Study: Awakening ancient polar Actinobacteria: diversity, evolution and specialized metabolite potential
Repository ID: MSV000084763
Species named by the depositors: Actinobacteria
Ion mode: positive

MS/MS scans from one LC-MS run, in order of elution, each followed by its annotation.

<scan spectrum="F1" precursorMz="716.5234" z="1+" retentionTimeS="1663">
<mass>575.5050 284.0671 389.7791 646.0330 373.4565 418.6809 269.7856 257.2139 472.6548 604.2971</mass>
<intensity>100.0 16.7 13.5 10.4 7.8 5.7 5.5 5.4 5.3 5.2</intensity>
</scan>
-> [M+H]+ of PE 34:2, C39H74NO8P (rule-based lipid annotation).
Annotated peaks: 575.5050: C37H67O4+

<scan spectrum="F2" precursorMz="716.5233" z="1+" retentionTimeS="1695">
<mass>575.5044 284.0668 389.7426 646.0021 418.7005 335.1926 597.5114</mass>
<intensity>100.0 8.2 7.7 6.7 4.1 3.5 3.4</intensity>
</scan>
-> Fragments are those of a phosphatidylethanolamine. Mass fits PE 34:2, C39H74NO8P, as [M+H]+. Only the total of carbons and double bonds is known.
Annotated peaks: 575.5044: C37H67O4+

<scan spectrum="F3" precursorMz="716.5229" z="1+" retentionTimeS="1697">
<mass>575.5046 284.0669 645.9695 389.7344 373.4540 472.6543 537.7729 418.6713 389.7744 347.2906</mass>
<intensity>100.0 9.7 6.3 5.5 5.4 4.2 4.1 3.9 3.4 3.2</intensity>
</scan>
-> [M+H]+ of PE 34:2, C39H74NO8P (rule-based lipid annotation).
Annotated peaks: 575.5046: C37H67O4+

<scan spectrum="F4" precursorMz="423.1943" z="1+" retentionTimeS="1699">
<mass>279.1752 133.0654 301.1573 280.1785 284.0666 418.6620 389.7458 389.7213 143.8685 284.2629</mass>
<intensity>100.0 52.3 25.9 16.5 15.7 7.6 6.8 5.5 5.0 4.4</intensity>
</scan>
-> No annotation.

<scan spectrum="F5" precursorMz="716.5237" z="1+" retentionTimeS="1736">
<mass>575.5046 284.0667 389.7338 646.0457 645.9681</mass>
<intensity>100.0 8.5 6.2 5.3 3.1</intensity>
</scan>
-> Level 3: PE 34:2 | C39H74NO8P | [M+H]+. Only the total of carbons and double bonds is known.
Annotated peaks: 575.5046: C37H67O4+
